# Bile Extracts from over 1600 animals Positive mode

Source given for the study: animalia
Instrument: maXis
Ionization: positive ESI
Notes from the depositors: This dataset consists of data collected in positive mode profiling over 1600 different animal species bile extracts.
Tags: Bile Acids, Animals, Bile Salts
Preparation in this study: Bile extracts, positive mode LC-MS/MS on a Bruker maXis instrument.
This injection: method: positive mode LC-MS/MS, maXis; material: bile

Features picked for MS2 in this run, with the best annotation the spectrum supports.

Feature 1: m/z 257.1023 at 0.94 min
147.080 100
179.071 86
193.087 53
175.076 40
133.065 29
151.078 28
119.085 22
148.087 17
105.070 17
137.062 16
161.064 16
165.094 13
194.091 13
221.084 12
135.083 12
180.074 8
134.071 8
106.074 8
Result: Likely formula C12H16O6 ([M+H]+, ion C12H17O6+).
Peaks:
  193.087: C11H13O3+ (CH2O2 + H2O lost)
  179.071: C10H11O3+ (C2H6O3 lost)
  175.076: C11H11O2+ (CH6O4 lost)
  147.080: C10H11O+
  133.065: C9H9O+
  119.085: C9H11+
  105.070: C8H9+

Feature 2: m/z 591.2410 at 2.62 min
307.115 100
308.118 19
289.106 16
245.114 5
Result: The ion is C28H40NaO12+.
Peaks:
  245.114: C13H18NaO3+

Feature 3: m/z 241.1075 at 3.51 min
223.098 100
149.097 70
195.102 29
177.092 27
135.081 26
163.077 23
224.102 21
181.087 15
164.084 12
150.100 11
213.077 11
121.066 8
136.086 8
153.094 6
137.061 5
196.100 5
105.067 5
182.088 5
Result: Likely formula C12H16O5 ([M+H]+, ion C12H17O5+).
Peaks:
  223.098: C12H15O4+ (H2O lost)
  213.077: C10H13O5+ (C2H4 lost)
  195.102: C11H15O3+ (CH2O2 lost)
  181.087: C10H13O3+ (C2H4O2 lost)
  177.092: C11H13O2+ (CH2O2 + H2O lost)
  149.097: C10H13O+ (C2H4O4 lost)
  135.081: C9H11O+

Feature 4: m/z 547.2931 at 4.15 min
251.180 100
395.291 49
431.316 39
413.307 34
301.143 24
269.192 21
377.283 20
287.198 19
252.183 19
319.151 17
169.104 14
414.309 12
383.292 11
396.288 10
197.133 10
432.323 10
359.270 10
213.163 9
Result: The ion is C27H47O9S+. Likely class: Steroids and steroid derivatives.
Peaks:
  431.316: C24H47O4S+
  413.307: C24H45O3S+
  383.292: C26H39O2+
  377.283: C24H41OS+
  287.198: C19H27O2+
  213.163: C16H21+
  197.133: C15H17+
  169.104: C10H17S+

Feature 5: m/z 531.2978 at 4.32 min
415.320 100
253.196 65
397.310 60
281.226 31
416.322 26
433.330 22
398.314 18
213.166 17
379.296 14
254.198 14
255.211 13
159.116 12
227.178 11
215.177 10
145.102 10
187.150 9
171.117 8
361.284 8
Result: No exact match. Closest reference: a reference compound, CC(CCCC(C)(O)COS(=O)(=O)O)C1CCC2C3C(O)CC4CC(O)CCC4(C)C3CC(O)C12C ([M+H-H2O]+ 515.3037), shifted by +15.9949 (+O). That gives C27H47O8S+. Most simply an extra oxygen (hydroxylated or oxidized form), position undetermined. The scaffold is a hypothesis.
Peaks:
  433.330: C27H45O4+ (H2O4S lost)
  415.320: C24H47O3S+
  397.310: C24H45O2S+
  281.226: C21H29+
  255.211: C19H27+
  227.178: C17H23+
  215.177: C16H23+
  213.166: C13H25S+
  171.117: C13H15+
  159.116: C12H15+
  145.102: C11H13+

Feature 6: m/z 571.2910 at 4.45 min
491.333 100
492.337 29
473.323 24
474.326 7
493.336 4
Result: Likely formula C27H48O9S ([M+Na]+, ion C27H48NaO9S+). Likely class: Steroids and steroid derivatives.
Peaks:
  491.333: C27H48NaO6+ (SO3 lost)
  473.323: C27H46NaO5+ (H2O4S lost)
Chance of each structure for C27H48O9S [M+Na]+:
  5beta-scymnol sulfate, CC(CCC(O)C(CO)COS(=O)(=O)O)C1CCC2C3C(O)CC4CC(O)CCC4(C)C3CC(O)C12C (30%)
  something else (70%)

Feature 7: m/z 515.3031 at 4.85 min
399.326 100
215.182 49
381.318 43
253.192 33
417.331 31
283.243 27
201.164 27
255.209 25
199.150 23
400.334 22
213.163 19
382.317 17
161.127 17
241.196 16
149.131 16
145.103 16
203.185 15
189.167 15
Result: Best ion formula, uncertain: C27H47O7S+. Another ion of the same compound would help confirm this.
Peaks:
  399.326: C24H47O2S+
  381.318: C24H45OS+
  255.209: C19H27+
  253.192: C19H25+
  241.196: C18H25+
  215.182: C13H27S+
  213.163: C16H21+
  201.164: C15H21+
  199.150: C12H23S+
  189.167: C11H25S+
  149.131: C11H17+
  145.103: C8H17S+

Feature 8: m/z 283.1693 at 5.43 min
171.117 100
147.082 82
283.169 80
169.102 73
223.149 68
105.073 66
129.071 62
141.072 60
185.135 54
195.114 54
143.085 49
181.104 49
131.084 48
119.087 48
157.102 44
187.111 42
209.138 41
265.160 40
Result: The ion is C19H23O2+.
Peaks:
  283.169: precursor
  265.160: C19H21O+ (H2O lost)
  223.149: C17H19+ (C2H4O2 lost)
  187.111: C13H15O+ (C6H8O lost)
  171.117: C13H15+
  169.102: C13H13+
  157.102: C12H13+
  147.082: C10H11O+
  143.085: C11H11+
  131.084: C10H11+
  129.071: C10H9+
  119.087: C9H11+

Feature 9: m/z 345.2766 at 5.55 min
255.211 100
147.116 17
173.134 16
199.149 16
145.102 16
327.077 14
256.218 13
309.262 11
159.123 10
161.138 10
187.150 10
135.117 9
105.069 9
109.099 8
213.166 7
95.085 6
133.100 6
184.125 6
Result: The ion is C23H37O2+.
Peaks:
  255.211: C19H27+ (C4H10O2 lost)
  199.149: C15H19+
  187.150: C14H19+
  147.116: C11H15+
  145.102: C11H13+
  135.117: C10H15+
  133.100: C10H13+
  105.069: C8H9+
  95.085: C7H11+
Chance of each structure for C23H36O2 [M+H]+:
  CC(=O)C(C)C1CCC2C3CC=C4CC(O)CCC4(C)C3CCC12C (39%)
  C=C=CC(O)C1CCC2C3CCC4CC(O)CCC4(C)C3CCC12C (4%)
  CC(=O)C(C)C1CCC2C3CCC4C(CCC5(O)CC45)C3CCC12C (4%)
  CC(C1CO1)C1CCC2C3CC=C4CC(O)CCC4(C)C3CCC12C (4%)
  something else (49%)
